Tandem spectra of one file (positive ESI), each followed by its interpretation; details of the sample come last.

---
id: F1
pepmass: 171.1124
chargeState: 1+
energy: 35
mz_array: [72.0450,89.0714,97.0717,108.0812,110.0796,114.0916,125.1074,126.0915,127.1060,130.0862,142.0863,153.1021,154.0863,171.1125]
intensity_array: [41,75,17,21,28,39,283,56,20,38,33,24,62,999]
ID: The ion is C8H15N2O2+. Estimated probability 0.99. RT = 331 s.
Peak assignments: 72.0450 C3H6NO+ (loss of C5H9NO); 89.0714 C3H9N2O+ (loss of C5H6O); 108.0812 C7H10N+ (loss of CH5NO2); 114.0916 C6H12NO+ (loss of C2H3NO); 125.1074 C7H13N2+ (loss of CH2O2); 126.0915 C7H12NO+ (loss of CH3NO); 130.0862 C6H12NO2+ (loss of C2H3N); 142.0863 C7H12NO2+ (loss of CH3N); 153.1021 C8H13N2O+ (loss of H2O); 154.0863 C8H12NO2+ (loss of NH3); 171.1125 precursor
Ranked candidates for C8H14N2O2 [M+H]+: 10% 1,5-diazecane-2,6-dione, O=C1CCCCNC(=O)CCN1; 90% none of these

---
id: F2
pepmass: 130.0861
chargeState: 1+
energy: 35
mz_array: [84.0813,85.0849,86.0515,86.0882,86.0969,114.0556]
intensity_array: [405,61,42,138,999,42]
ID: The ion is C6H12NO2+. Estimated probability 1.00. RT = 350 s.
Peak assignments: 84.0813 C5H10N+ (loss of CH2O2); 86.0969 C5H12N+ (loss of CO2); 114.0556 C5H8NO2+ (loss of CH4)

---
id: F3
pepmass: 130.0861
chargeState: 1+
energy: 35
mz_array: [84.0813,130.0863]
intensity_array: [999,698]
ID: The ion is C6H12NO2+. Estimated probability 1.00. RT = 350 s.
Peak assignments: 84.0813 C5H10N+ (loss of CH2O2); 130.0863 precursor

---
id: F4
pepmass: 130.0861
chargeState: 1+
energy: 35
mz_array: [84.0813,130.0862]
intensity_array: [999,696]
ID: C6H12NO2+; most likely C6H11NO2 as [M+H]+. No structure assigned. Estimated probability 0.97. RT = 328 s.
Peak assignments: 84.0813 C5H10N+ (loss of CH2O2); 130.0862 precursor

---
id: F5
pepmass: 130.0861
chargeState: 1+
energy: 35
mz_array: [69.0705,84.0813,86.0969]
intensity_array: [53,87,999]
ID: The ion is C6H12NO2+. Estimated probability 1.00. RT = 328 s.
Peak assignments: 69.0705 C5H9+ (loss of CH3NO2); 84.0813 C5H10N+ (loss of CH2O2); 86.0969 C5H12N+ (loss of CO2)

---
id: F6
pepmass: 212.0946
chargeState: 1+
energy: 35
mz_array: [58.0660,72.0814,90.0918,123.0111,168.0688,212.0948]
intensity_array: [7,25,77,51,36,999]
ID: The ion is C7H18NO4S+. Estimated probability 1.00. RT = 363 s.
Peak assignments: 58.0660 C3H8N+; 72.0814 C4H10N+; 90.0918 C4H12NO+; 123.0111 C3H7O3S+ (loss of C4H11NO); 168.0688 C5H14NO3S+ (loss of C2H4O); 212.0948 precursor

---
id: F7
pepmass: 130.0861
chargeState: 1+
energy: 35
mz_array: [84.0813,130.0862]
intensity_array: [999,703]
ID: C6H12NO2+; most likely C6H11NO2 as [M+H]+. No structure assigned. Estimated probability 0.98. RT = 372 s.
Peak assignments: 84.0813 C5H10N+ (loss of CH2O2); 130.0862 precursor
Ranked candidates for C6H11NO2 [M+H]+: 31% Pipecolic acid, O=C(O)C1CCCCN1; 69% none of these

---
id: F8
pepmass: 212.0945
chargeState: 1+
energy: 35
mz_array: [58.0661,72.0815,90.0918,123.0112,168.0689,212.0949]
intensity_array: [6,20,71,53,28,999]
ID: The ion is C7H18NO4S+. Class: Organic sulfonic acids and derivatives. Estimated probability 1.00. RT = 341 s.
Peak assignments: 58.0661 C3H8N+; 72.0815 C4H10N+; 90.0918 C4H12NO+; 123.0112 C3H7O3S+ (loss of C4H11NO); 168.0689 C5H14NO3S+ (loss of C2H4O); 212.0949 precursor

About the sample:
Species: Mus musculus
Mass spectrometer: Thermo Q Exactive Orbitrap
Treatment: 13C-glucose infusion of dam for 3 hours
Health: diabetic pregnancy (hyperglycemic)
Time: embryonic day 18
Material: fetal brain
Genotype: Akita diabetic dam
Run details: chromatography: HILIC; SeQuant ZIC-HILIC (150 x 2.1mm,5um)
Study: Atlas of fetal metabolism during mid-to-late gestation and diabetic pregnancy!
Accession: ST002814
